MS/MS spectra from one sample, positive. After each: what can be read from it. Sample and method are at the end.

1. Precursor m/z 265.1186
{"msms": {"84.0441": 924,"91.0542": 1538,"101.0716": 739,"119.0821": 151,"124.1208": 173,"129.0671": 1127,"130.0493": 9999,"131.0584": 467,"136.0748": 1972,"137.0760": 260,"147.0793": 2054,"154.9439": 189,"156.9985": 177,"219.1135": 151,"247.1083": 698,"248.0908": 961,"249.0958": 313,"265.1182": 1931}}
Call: Neutral formula C13H16N2O4 ([M+H]+); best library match Phenylacetylglutamine, SMILES C(CC(N)=O)C(NC(=O)Cc1ccccc1)C(=O)O. Compound class: Organic acids and derivatives / Carboxylic acids and derivatives. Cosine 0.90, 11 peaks. tR 111 s.
Annotated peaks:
  265.1182 precursor
  248.0908 C13H14NO4+ (NH3 lost)
  247.1083 C13H15N2O3+ (H2O lost)
  219.1135 C12H15N2O2+ (CH2O2 lost)
  136.0748 C8H10NO+ (C5H7NO3 lost)
  130.0493 C5H8NO3+ (C8H9NO lost)
  101.0716 C4H9N2O+ (C9H8O3 lost)
  91.0542 C7H7+ benzyl/tropylium
  84.0441 C4H6NO+ (C9H11NO3 lost)

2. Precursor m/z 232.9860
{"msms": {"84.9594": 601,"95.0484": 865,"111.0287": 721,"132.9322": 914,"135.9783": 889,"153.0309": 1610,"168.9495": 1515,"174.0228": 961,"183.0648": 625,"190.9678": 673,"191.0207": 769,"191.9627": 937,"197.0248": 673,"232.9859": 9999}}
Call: Unassigned. tR 118 s.

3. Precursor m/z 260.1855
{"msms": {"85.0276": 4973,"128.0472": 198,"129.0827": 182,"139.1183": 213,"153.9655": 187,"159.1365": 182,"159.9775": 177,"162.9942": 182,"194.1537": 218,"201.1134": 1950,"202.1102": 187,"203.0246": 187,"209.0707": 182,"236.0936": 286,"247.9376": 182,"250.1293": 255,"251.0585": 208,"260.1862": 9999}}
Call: Composition C13H26NO4+; not identified further. tR 144 s.
Annotated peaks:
  260.1862 precursor
  194.1537 C12H20NO+ (CH6O3 lost)
  85.0276 C4H5O2+ (C9H21NO2 lost)

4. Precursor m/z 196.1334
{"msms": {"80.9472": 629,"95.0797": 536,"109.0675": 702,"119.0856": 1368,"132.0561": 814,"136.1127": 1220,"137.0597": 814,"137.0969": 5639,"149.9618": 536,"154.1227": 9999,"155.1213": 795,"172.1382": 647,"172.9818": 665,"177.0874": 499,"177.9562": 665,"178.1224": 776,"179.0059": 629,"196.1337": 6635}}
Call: Composition C11H18NO2+; not identified further. tR 151 s.
Annotated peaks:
  196.1337 precursor
  178.1224 C11H16NO+ (H2O lost)
  154.1227 C9H16NO+ (C2H2O lost)
  137.0969 C9H13O+ (C2H5NO lost)
  137.0597 C8H9O2+ (C3H9N lost)
  136.1127 C9H14N+ (C2H4O2 lost)
  119.0856 C9H11+ (C2H7NO2 lost)

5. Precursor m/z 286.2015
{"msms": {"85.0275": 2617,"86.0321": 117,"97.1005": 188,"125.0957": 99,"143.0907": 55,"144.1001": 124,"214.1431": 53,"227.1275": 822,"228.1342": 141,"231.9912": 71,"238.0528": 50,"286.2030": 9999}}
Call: Lipid CAR 8:1 (C15H27NO4, [M+H]+), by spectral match. The chain is known only by its carbons and double bonds. Compound class: acylcarnitine. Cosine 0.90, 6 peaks. tR 183 s.
Annotated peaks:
  286.2030 precursor
  227.1275 C12H19O4+ (C3H9N lost)
  125.0957 C8H13O+ (C7H15NO3 lost)
  97.1005 C7H13+ (C8H15NO4 lost)
  85.0275 C4H5O2+

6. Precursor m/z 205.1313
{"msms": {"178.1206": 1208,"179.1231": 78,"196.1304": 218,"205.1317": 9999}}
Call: Composition C10H18N2NaO+; not identified further. tR 188 s.
Annotated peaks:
  205.1317 precursor
  178.1206 C9H17NNaO+ (HCN lost)

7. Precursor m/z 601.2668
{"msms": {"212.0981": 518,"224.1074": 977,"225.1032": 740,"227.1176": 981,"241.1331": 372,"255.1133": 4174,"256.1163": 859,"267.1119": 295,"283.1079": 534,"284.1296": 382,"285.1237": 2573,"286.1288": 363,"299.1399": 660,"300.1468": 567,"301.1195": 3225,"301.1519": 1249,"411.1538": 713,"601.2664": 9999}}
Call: Ion C33H37N4O7+, likely [M+H]+ of C33H36N4O7; structure open. Class: Tetrapyrroles and derivatives. tR 193 s.
Annotated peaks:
  601.2664 precursor
  411.1538 C22H23N2O6+ (C11H14N2O lost)
  301.1519 C14H23NO6+•
  301.1195 C19H15N3O+•
  300.1468 C17H20N2O3+•
  299.1399 C17H19N2O3+
  285.1237 C16H17N2O3+
  283.1079 C16H15N2O3+
  267.1119 C16H15N2O2+
  255.1133 C15H15N2O2+
  241.1331 C15H17N2O+
  227.1176 C14H15N2O+
  224.1074 C15H14NO+

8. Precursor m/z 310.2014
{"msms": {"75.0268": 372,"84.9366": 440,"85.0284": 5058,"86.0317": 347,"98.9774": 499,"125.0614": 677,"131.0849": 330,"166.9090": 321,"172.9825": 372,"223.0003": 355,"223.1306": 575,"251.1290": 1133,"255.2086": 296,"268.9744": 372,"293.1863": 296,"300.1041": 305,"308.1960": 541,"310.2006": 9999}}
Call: Composition C17H28NO4+; not identified further. Class: Fatty Acyls. tR 206 s.
Annotated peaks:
  310.2006 precursor
  131.0849 C10H11+ (C7H17NO4 lost)
  85.0284 C4H5O2+

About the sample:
Organism or sample type: Homo sapiens
Mass spectrometer: maXis 4G
Preparation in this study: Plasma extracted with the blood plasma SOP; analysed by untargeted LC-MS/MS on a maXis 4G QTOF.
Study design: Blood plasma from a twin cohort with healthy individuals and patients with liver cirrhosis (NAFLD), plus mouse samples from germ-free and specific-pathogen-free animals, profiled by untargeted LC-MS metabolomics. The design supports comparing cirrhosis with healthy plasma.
Clinical group: liver cirrhosis
Material: blood plasma
Project: Nobel twin study blood plasma
MassIVE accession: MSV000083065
